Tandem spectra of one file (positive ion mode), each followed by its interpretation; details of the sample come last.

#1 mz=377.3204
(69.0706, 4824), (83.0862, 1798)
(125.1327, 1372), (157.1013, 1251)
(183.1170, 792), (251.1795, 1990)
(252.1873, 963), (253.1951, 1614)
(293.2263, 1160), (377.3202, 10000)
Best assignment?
The ion is C28H41+. Likely class: Steroids and steroid derivatives. Elutes at 60.3 min.
Peak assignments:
  69.0706 = C5H9+
  83.0862 = C6H11+
  125.1327 = C9H17+
  157.1013 = C12H13+
  183.1170 = C14H15+ (loss of C14H26)
  251.1795 = C19H23+ (loss of C9H18)
  252.1873 = C19H24+•
  253.1951 = C19H25+ (loss of C9H16)
  293.2263 = C22H29+ (loss of C6H12)
  377.3202 = precursor

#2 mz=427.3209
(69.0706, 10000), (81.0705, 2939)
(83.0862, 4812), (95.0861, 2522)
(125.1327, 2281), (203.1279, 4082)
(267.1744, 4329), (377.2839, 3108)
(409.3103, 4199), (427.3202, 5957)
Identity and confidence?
The ion is C28H43O3+. Elutes at 60.3 min.
Peak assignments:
  69.0706 = C5H9+
  81.0705 = C6H9+
  83.0862 = C6H11+
  95.0861 = C7H11+
  125.1327 = C9H17+
  267.1744 = C19H23O+ (loss of C9H20O2)
  377.2839 = C27H37O+ (loss of CH6O2)
  409.3103 = C28H41O2+ (loss of H2O)
  427.3202 = precursor

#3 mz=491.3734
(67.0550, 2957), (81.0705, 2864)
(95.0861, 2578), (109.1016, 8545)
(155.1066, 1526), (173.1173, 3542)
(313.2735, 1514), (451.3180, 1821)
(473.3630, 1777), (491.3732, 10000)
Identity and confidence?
The ion is C30H51O5+. Elutes at 60.3 min.
Peak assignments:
  67.0550 = C5H7+
  81.0705 = C6H9+
  95.0861 = C7H11+
  109.1016 = C8H13+
  155.1066 = C9H15O2+
  173.1173 = C9H17O3+
  313.2735 = C19H37O3+ (loss of C11H14O2)
  473.3630 = C30H49O4+ (loss of H2O)
  491.3732 = precursor

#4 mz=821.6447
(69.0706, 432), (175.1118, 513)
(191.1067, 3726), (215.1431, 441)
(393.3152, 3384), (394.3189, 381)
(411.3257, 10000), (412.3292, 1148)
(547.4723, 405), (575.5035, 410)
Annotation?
The ion is C56H85O4+. Another ion of the same compound would help confirm this. Elutes at 60.3 min.
Peak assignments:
  69.0706 = C5H9+
  175.1118 = C12H15O+
  191.1067 = C12H15O2+
  215.1431 = C15H19O+
  393.3152 = C28H41O+
  411.3257 = C28H43O2+
  547.4723 = C35H63O4+
  575.5035 = C37H67O4+

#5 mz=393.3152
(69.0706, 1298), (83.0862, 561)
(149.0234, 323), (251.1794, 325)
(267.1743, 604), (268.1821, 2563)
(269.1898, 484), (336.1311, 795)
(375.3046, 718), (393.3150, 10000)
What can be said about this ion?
The ion is C28H41O+. Elutes at 60.4 min.
Peak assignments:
  69.0706 = C5H9+
  83.0862 = C6H11+
  251.1794 = C19H23+ (loss of C9H18O)
  267.1743 = C19H23O+ (loss of C9H18)
  268.1821 = C19H24O+•
  269.1898 = C19H25O+ (loss of C9H16)
  375.3046 = C28H39+ (loss of H2O)
  393.3150 = precursor

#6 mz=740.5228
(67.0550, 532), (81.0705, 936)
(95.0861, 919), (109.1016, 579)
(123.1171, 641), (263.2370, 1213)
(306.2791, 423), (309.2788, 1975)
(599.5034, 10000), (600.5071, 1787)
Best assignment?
Lipid: PE 36:4 (C41H74NO8P, [M+H]+). Elutes at 60.4 min.
Peak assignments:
  67.0550 = C5H7+
  81.0705 = C6H9+
  95.0861 = C7H11+
  109.1016 = C8H13+
  123.1171 = C9H15+
  263.2370 = C18H31O+
  306.2791 = C20H36NO+
  309.2788 = C20H37O2+
  599.5034 = C39H67O4+ (loss of C2H8NO4P)

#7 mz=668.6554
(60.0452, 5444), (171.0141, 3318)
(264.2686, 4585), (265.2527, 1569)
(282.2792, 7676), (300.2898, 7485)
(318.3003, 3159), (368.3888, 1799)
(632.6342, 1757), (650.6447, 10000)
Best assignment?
Ion C42H86NO4+, likely [M+H]+ of C42H85NO4; structure open. Elutes at 60.4 min.
Peak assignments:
  60.0452 = C2H6NO+
  264.2686 = C18H34N+
  265.2527 = C18H33O+
  282.2792 = C18H36NO+
  300.2898 = C18H38NO2+
  318.3003 = C18H40NO3+
  368.3888 = C24H50NO+
  632.6342 = C42H82NO2+ (loss of 2 H2O)
  650.6447 = C42H84NO3+ (loss of H2O)

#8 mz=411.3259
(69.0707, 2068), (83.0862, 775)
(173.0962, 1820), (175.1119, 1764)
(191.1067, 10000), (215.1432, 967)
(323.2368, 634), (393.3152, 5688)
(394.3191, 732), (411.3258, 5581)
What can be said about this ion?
The ion is C28H43O2+. Elutes at 60.4 min.
Candidates, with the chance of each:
  C=C(CCC(C)C1CCC2C3=C(CCC21C)C1(C)CCC(O)CC1=CC3=O)C(C)C as [M+H]+ (in silico) (0.10)
  Ergosterol peroxide, CC(C)C(C)C=CC(C)C1CCC2C1(C)CCC1C23C=CC2(CC(O)CCC12C)OO3 as [M+H-H2O]+ (0.04)
  none of these (0.86)
Peak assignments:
  69.0707 = C5H9+
  83.0862 = C6H11+
  173.0962 = C12H13O+
  175.1119 = C12H15O+
  191.1067 = C12H15O2+
  215.1432 = C15H19O+ (loss of C13H24O)
  323.2368 = C23H31O+ (loss of C5H12O)
  393.3152 = C28H41O+ (loss of H2O)
  411.3258 = precursor

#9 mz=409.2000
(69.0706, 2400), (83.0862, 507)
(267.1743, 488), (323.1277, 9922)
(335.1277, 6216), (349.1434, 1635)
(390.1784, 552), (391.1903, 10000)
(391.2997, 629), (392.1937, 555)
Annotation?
Ion C25H29O5+, likely [M+H]+ of C25H28O5; structure open. Elutes at 60.4 min.
Candidates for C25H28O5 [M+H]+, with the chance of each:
  C=C(C)C1COc2c(C)cc3oc4c(CCC(C)C)ccc(O)c4c(=O)c3c2C1O (in silico) (0.07)
  Emericellin, CC(C)=CCOc1c(C)cc2oc3c(CC=C(C)C)ccc(O)c3c(=O)c2c1CO (0.05)
  none of these (0.88)
Peak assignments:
  69.0706 = C5H9+
  83.0862 = C6H11+
  267.1743 = C19H23O+ (loss of C6H6O4)
  323.1277 = C20H19O4+ (loss of C5H10O)
  335.1277 = C21H19O4+ (loss of C4H10O)
  349.1434 = C22H21O4+ (loss of C3H8O)
  391.1903 = C25H27O4+ (loss of H2O)

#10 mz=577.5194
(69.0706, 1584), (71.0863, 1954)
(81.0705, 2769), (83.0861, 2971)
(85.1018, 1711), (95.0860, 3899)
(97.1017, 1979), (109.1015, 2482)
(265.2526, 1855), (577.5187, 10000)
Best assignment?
The ion is C37H69O4+. Elutes at 60.4 min.
Peak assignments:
  69.0706 = C5H9+
  71.0863 = C5H11+
  81.0705 = C6H9+
  83.0861 = C6H11+
  85.1018 = C6H13+
  95.0860 = C7H11+
  97.1017 = C7H13+
  109.1015 = C8H13+
  265.2526 = C18H33O+
  577.5187 = precursor

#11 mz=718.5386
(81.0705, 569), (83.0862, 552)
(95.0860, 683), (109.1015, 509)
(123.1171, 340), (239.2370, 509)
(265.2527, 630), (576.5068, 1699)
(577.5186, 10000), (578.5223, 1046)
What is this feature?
PE 34:1, C39H76NO8P, [M+H]+; phosphatidylethanolamine by its class-specific fragments. Only the total of carbons and double bonds is known. Elutes at 60.5 min.
Peak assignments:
  81.0705 = C6H9+
  83.0862 = C6H11+
  95.0860 = C7H11+
  109.1015 = C8H13+
  239.2370 = C16H31O+
  265.2527 = C18H33O+
  577.5186 = C37H69O4+ (loss of C2H8NO4P)

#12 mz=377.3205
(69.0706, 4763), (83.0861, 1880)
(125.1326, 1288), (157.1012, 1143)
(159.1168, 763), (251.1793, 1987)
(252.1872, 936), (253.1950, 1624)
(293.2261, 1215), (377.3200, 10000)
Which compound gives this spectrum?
The ion is C28H41+. Elutes at 60.5 min.
Peak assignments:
  69.0706 = C5H9+
  83.0861 = C6H11+
  125.1326 = C9H17+
  157.1012 = C12H13+
  159.1168 = C12H15+
  251.1793 = C19H23+ (loss of C9H18)
  252.1872 = C19H24+•
  253.1950 = C19H25+ (loss of C9H16)
  293.2261 = C22H29+ (loss of C6H12)
  377.3200 = precursor

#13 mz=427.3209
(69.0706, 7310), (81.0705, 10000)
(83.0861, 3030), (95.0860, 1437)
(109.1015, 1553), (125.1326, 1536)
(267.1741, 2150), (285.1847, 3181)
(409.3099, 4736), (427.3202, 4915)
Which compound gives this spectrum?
The ion is C28H43O3+. Elutes at 60.5 min.
Peak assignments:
  69.0706 = C5H9+
  81.0705 = C6H9+
  83.0861 = C6H11+
  95.0860 = C7H11+
  109.1015 = C8H13+
  125.1326 = C9H17+
  267.1741 = C19H23O+ (loss of C9H20O2)
  285.1847 = C19H25O2+ (loss of C9H18O)
  409.3099 = C28H41O2+ (loss of H2O)
  427.3202 = precursor

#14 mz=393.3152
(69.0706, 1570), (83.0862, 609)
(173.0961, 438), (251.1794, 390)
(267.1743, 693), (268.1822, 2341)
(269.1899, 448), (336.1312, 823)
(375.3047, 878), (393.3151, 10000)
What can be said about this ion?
The ion is C28H41O+. Elutes at 60.7 min.
Peak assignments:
  69.0706 = C5H9+
  83.0862 = C6H11+
  173.0961 = C12H13O+
  251.1794 = C19H23+ (loss of C9H18O)
  267.1743 = C19H23O+ (loss of C9H18)
  268.1822 = C19H24O+•
  269.1899 = C19H25O+ (loss of C9H16)
  375.3047 = C28H39+ (loss of H2O)
  393.3151 = precursor

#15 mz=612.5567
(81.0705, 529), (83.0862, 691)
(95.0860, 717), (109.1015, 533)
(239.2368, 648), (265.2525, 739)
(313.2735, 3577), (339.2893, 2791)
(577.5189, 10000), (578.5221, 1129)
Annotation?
Level 3: DG 16:0_18:1 | C37H70O5 | [M+NH4]+. Elutes at 60.7 min.
Peak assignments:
  81.0705 = C6H9+
  83.0862 = C6H11+
  95.0860 = C7H11+
  109.1015 = C8H13+
  239.2368 = C16H31O+
  265.2525 = C18H33O+
  313.2735 = C19H37O3+
  339.2893 = C21H39O3+
  577.5189 = C37H69O4+ (loss of H2O + NH3)

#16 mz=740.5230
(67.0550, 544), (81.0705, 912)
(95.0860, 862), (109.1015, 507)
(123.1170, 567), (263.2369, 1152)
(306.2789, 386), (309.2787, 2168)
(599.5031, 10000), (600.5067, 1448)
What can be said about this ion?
[M+H]+ of PE 36:4, C41H74NO8P (rule-based lipid annotation). Only the total of carbons and double bonds is known. Elutes at 60.7 min.
Peak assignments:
  67.0550 = C5H7+
  81.0705 = C6H9+
  95.0860 = C7H11+
  109.1015 = C8H13+
  123.1170 = C9H15+
  263.2369 = C18H31O+
  309.2787 = C20H37O2+
  599.5031 = C39H67O4+ (loss of C2H8NO4P)

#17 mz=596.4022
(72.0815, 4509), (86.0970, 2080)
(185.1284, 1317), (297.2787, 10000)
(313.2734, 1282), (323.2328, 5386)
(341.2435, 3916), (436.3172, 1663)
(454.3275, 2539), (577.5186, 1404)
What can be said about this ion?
Ion C30H54N5O7+, likely [M+H]+ of C30H53N5O7; structure open. Likely class: Peptidomimetics. Elutes at 60.7 min.
Peak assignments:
  72.0815 = C4H10N+
  86.0970 = C5H12N+
  185.1284 = C9H17N2O2+
  297.2787 = C19H37O2+
  341.2435 = C18H33N2O4+
  436.3172 = C24H42N3O4+ (loss of C6H12N2O3)
  454.3275 = C24H44N3O5+ (loss of C6H10N2O2)

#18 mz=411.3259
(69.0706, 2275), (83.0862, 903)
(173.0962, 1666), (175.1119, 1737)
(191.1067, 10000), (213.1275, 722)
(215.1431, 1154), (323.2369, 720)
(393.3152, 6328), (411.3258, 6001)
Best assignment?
Ion C28H43O2+, likely [M+H]+ of C28H42O2; structure open. Elutes at 60.7 min.
Candidates, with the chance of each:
  CC(C)C(C)C=CC(C)C1CCC2C3=C(CCC21C)C1(C)CCC(O)CC1=CC3=O as [M+H]+ (0.44)
  Ergosterol peroxide, CC(C)C(C)C=CC(C)C1CCC2C1(C)CCC1C23C=CC2(CC(O)CCC12C)OO3 as [M+H-H2O]+ (0.04)
  none of these (0.52)
Peak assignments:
  69.0706 = C5H9+
  83.0862 = C6H11+
  173.0962 = C12H13O+
  175.1119 = C12H15O+
  191.1067 = C12H15O2+
  213.1275 = C15H17O+ (loss of C13H26O)
  215.1431 = C15H19O+ (loss of C13H24O)
  323.2369 = C23H31O+ (loss of C5H12O)
  393.3152 = C28H41O+ (loss of H2O)
  411.3258 = precursor

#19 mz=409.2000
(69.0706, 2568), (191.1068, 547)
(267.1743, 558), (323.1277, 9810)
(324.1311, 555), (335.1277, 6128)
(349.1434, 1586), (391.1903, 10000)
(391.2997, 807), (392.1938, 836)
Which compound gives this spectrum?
Ion C25H29O5+, likely [M+H]+ of C25H28O5; structure open. Elutes at 60.7 min.
Candidates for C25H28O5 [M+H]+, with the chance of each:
  C=C(C)C1COc2c(C)cc3oc4c(CCC(C)C)ccc(O)c4c(=O)c3c2C1O (in silico) (0.07)
  Emericellin, CC(C)=CCOc1c(C)cc2oc3c(CC=C(C)C)ccc(O)c3c(=O)c2c1CO (0.05)
  none of these (0.88)
Peak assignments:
  69.0706 = C5H9+
  191.1068 = C12H15O2+
  267.1743 = C19H23O+ (loss of C6H6O4)
  323.1277 = C20H19O4+ (loss of C5H10O)
  335.1277 = C21H19O4+ (loss of C4H10O)
  349.1434 = C22H21O4+ (loss of C3H8O)
  391.1903 = C25H27O4+ (loss of H2O)

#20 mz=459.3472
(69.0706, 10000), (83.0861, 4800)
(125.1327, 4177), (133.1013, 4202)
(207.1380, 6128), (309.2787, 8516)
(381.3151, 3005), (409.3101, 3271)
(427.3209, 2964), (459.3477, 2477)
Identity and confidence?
The ion is C29H47O4+. Elutes at 60.7 min.
Peak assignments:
  69.0706 = C5H9+
  83.0861 = C6H11+
  125.1327 = C9H17+
  133.1013 = C10H13+
  207.1380 = C13H19O2+
  309.2787 = C20H37O2+ (loss of C9H10O2)
  381.3151 = C27H41O+ (loss of C2H6O3)
  409.3101 = C28H41O2+ (loss of CH6O2)
  427.3209 = C28H43O3+ (loss of CH4O)
  459.3477 = precursor

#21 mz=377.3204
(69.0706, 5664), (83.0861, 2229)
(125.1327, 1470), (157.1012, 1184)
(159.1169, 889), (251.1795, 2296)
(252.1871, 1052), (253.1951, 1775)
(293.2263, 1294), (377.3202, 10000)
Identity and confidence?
The ion is C28H41+. Elutes at 60.8 min.
Peak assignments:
  69.0706 = C5H9+
  83.0861 = C6H11+
  125.1327 = C9H17+
  157.1012 = C12H13+
  159.1169 = C12H15+
  251.1795 = C19H23+ (loss of C9H18)
  252.1871 = C19H24+•
  253.1951 = C19H25+ (loss of C9H16)
  293.2263 = C22H29+ (loss of C6H12)
  377.3202 = precursor

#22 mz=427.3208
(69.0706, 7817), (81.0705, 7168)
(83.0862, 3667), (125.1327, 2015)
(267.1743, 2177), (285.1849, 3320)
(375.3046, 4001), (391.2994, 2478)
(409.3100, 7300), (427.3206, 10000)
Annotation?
The ion is C28H43O3+. Elutes at 60.8 min.
Peak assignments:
  69.0706 = C5H9+
  81.0705 = C6H9+
  83.0862 = C6H11+
  125.1327 = C9H17+
  267.1743 = C19H23O+ (loss of C9H20O2)
  285.1849 = C19H25O2+ (loss of C9H18O)
  391.2994 = C28H39O+ (loss of 2 H2O)
  409.3100 = C28H41O2+ (loss of H2O)
  427.3206 = precursor

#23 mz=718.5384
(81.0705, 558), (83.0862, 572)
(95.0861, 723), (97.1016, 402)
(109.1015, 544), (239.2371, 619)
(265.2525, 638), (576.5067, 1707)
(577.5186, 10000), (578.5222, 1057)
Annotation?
phosphatidylethanolamine; PE 34:1; C39H76NO8P; [M+H]+. Elutes at 60.8 min.
Peak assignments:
  81.0705 = C6H9+
  83.0862 = C6H11+
  95.0861 = C7H11+
  97.1016 = C7H13+
  109.1015 = C8H13+
  239.2371 = C16H31O+
  265.2525 = C18H33O+
  577.5186 = C37H69O4+ (loss of C2H8NO4P)

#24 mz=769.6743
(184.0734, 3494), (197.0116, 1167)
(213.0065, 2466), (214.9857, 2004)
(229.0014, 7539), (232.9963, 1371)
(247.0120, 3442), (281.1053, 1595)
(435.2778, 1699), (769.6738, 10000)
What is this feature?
Unknown. Elutes at 60.8 min.

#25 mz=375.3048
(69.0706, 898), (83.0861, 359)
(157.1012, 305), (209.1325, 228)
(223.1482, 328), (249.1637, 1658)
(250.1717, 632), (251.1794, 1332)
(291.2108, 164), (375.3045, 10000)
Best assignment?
The ion is C28H39+. Elutes at 60.9 min.
Peak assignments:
  69.0706 = C5H9+
  83.0861 = C6H11+
  157.1012 = C12H13+
  209.1325 = C16H17+ (loss of C12H22)
  223.1482 = C17H19+ (loss of C11H20)
  249.1637 = C19H21+ (loss of C9H18)
  250.1717 = C19H22+•
  251.1794 = C19H23+ (loss of C9H16)
  291.2108 = C22H27+ (loss of C6H12)
  375.3045 = precursor

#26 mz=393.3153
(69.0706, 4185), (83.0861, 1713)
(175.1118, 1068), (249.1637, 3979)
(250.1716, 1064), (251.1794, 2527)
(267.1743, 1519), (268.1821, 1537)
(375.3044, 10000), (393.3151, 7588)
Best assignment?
The ion is C28H41O+. Elutes at 60.9 min.
Peak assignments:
  69.0706 = C5H9+
  83.0861 = C6H11+
  175.1118 = C12H15O+
  249.1637 = C19H21+ (loss of C9H20O)
  250.1716 = C19H22+•
  251.1794 = C19H23+ (loss of C9H18O)
  267.1743 = C19H23O+ (loss of C9H18)
  268.1821 = C19H24O+•
  375.3044 = C28H39+ (loss of H2O)
  393.3151 = precursor

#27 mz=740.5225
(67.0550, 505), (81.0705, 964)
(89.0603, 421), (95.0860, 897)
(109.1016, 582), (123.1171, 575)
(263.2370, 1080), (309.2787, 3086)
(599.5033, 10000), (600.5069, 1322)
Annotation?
phosphatidylethanolamine; PE 36:4; C41H74NO8P; [M+H]+. Elutes at 61.0 min.
Peak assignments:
  67.0550 = C5H7+
  81.0705 = C6H9+
  95.0860 = C7H11+
  109.1016 = C8H13+
  123.1171 = C9H15+
  263.2370 = C18H31O+
  309.2787 = C20H37O2+
  599.5033 = C39H67O4+ (loss of C2H8NO4P)

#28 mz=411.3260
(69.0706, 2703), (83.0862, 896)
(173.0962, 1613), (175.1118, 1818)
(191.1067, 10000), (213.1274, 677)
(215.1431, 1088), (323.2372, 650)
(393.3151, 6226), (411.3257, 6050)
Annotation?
Ion C28H43O2+, likely [M+H]+ of C28H42O2; structure open. Elutes at 61.0 min.
Candidates, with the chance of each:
  CC(C)C(C)C=CC(C)C1CCC2C3=C(CCC21C)C1(C)CCC(O)CC1=CC3=O as [M+H]+ (0.44)
  Ergosterol peroxide, CC(C)C(C)C=CC(C)C1CCC2C1(C)CCC1C23C=CC2(CC(O)CCC12C)OO3 as [M+H-H2O]+ (0.04)
  none of these (0.52)
Peak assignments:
  69.0706 = C5H9+
  83.0862 = C6H11+
  173.0962 = C12H13O+
  175.1118 = C12H15O+
  191.1067 = C12H15O2+
  213.1274 = C15H17O+ (loss of C13H26O)
  215.1431 = C15H19O+ (loss of C13H24O)
  323.2372 = C23H31O+ (loss of C5H12O)
  393.3151 = C28H41O+ (loss of H2O)
  411.3257 = precursor

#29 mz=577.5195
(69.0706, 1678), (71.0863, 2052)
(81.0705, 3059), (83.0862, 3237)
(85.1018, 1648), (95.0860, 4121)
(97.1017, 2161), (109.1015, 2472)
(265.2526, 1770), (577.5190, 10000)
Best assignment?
The ion is C37H69O4+. Likely class: Glycerolipids. Elutes at 61.0 min.
Peak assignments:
  69.0706 = C5H9+
  71.0863 = C5H11+
  81.0705 = C6H9+
  83.0862 = C6H11+
  85.1018 = C6H13+
  95.0860 = C7H11+
  97.1017 = C7H13+
  109.1015 = C8H13+
  265.2526 = C18H33O+
  577.5190 = precursor

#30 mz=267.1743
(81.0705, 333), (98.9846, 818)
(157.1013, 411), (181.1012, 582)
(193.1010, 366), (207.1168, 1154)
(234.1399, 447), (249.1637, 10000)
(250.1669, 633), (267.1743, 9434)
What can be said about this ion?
The ion is C19H23O+. Elutes at 61.1 min.
Peak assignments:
  157.1013 = C12H13+ (loss of C7H10O)
  181.1012 = C14H13+ (loss of C5H10O)
  207.1168 = C16H15+ (loss of C3H8O)
  249.1637 = C19H21+ (loss of H2O)
  267.1743 = precursor

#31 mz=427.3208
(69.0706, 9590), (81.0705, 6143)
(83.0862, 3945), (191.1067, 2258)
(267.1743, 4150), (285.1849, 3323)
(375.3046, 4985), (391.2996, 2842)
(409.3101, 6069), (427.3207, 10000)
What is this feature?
The ion is C28H43O3+. Likely class: Steroids and steroid derivatives. Elutes at 61.1 min.
Peak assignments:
  69.0706 = C5H9+
  81.0705 = C6H9+
  83.0862 = C6H11+
  191.1067 = C12H15O2+
  267.1743 = C19H23O+ (loss of C9H20O2)
  285.1849 = C19H25O2+ (loss of C9H18O)
  391.2996 = C28H39O+ (loss of 2 H2O)
  409.3101 = C28H41O2+ (loss of H2O)
  427.3207 = precursor

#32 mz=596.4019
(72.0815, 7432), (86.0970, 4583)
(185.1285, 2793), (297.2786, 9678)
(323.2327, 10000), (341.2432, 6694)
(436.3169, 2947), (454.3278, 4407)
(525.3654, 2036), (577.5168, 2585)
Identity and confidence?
Ion C30H54N5O7+, likely [M+H]+ of C30H53N5O7; structure open. Likely class: Peptidomimetics. Elutes at 61.2 min.
Peak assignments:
  72.0815 = C4H10N+
  86.0970 = C5H12N+
  185.1285 = C9H17N2O2+
  436.3169 = C24H42N3O4+ (loss of C6H12N2O3)
  454.3278 = C24H44N3O5+ (loss of C6H10N2O2)
  525.3654 = C27H49N4O6+ (loss of C3H5NO)

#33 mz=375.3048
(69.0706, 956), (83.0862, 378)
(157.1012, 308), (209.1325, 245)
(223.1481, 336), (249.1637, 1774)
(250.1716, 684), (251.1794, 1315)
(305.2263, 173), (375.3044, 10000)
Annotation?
The ion is C28H39+. Elutes at 61.2 min.
Peak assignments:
  69.0706 = C5H9+
  83.0862 = C6H11+
  157.1012 = C12H13+
  209.1325 = C16H17+ (loss of C12H22)
  223.1481 = C17H19+ (loss of C11H20)
  249.1637 = C19H21+ (loss of C9H18)
  250.1716 = C19H22+•
  251.1794 = C19H23+ (loss of C9H16)
  305.2263 = C23H29+ (loss of C5H10)
  375.3044 = precursor

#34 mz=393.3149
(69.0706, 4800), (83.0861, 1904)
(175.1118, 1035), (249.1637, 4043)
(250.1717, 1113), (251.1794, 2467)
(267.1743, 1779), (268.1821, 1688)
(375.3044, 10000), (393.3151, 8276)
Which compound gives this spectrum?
The ion is C28H41O+. Elutes at 61.2 min.
Peak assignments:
  69.0706 = C5H9+
  83.0861 = C6H11+
  175.1118 = C12H15O+
  249.1637 = C19H21+ (loss of C9H20O)
  250.1717 = C19H22+•
  251.1794 = C19H23+ (loss of C9H18O)
  267.1743 = C19H23O+ (loss of C9H18)
  268.1821 = C19H24O+•
  375.3044 = C28H39+ (loss of H2O)
  393.3151 = precursor

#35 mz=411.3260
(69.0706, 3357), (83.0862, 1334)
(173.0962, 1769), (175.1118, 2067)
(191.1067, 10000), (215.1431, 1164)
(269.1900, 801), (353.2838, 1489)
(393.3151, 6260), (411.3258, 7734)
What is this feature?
Ion C28H43O2+, likely [M+H]+ of C28H42O2; structure open. Elutes at 61.2 min.
Candidates, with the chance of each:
  CC(C)C(C)C=CC(C)C1CCC2C3=C(CCC21C)C1(C)CCC(O)CC1=CC3=O as [M+H]+ (0.44)
  Ergosterol peroxide, CC(C)C(C)C=CC(C)C1CCC2C1(C)CCC1C23C=CC2(CC(O)CCC12C)OO3 as [M+H-H2O]+ (0.04)
  none of these (0.52)
Peak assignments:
  69.0706 = C5H9+
  83.0862 = C6H11+
  173.0962 = C12H13O+
  175.1118 = C12H15O+
  191.1067 = C12H15O2+
  215.1431 = C15H19O+ (loss of C13H24O)
  269.1900 = C19H25O+ (loss of C9H18O)
  353.2838 = C25H37O+ (loss of C3H6O)
  393.3151 = C28H41O+ (loss of H2O)
  411.3258 = precursor

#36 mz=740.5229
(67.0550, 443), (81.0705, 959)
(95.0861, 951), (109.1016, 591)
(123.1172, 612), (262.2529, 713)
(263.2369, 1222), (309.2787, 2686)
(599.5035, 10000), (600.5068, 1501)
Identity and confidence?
Fragments are those of a phosphatidylethanolamine. Mass fits PE 36:4, C41H74NO8P, as [M+H]+. Elutes at 61.2 min.
Peak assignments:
  67.0550 = C5H7+
  81.0705 = C6H9+
  95.0861 = C7H11+
  109.1016 = C8H13+
  123.1172 = C9H15+
  262.2529 = C18H32N+
  263.2369 = C18H31O+
  309.2787 = C20H37O2+
  599.5035 = C39H67O4+ (loss of C2H8NO4P)

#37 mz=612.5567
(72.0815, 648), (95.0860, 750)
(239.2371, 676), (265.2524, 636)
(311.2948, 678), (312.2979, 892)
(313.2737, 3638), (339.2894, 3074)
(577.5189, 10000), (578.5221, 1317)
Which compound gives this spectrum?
Lipid: DG 16:0_18:1 (C37H70O5, [M+NH4]+). Double-bond positions are not determined. Elutes at 61.2 min.
Peak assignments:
  72.0815 = C4H10N+
  95.0860 = C7H11+
  239.2371 = C16H31O+
  265.2524 = C18H33O+
  311.2948 = C20H39O2+
  313.2737 = C19H37O3+
  339.2894 = C21H39O3+
  577.5189 = C37H69O4+ (loss of H2O + NH3)

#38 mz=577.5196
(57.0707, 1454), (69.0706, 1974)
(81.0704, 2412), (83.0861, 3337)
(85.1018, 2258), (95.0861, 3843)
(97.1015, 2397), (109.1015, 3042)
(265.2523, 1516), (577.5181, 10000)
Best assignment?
The ion is C37H69O4+. May be an in-source fragment of scan 37. Elutes at 61.3 min.
Peak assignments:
  57.0707 = C4H9+
  69.0706 = C5H9+
  81.0704 = C6H9+
  83.0861 = C6H11+
  85.1018 = C6H13+
  95.0861 = C7H11+
  97.1015 = C7H13+
  109.1015 = C8H13+
  265.2523 = C18H33O+
  577.5181 = precursor

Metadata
Source: Aspergillus nidulans
MS platform: Q Exactive
Preparation in this study: Organic solvent extracts of fungal cultures analysed by LC-MS/MS on a Q Exactive.
Sample: extract: organic solvent extract; genotype: wild type; strain: FGSC A4
Title: Effect of HDAC inhibition on metabolome of Aspergillus nidulans and discovery of many aspercryptins
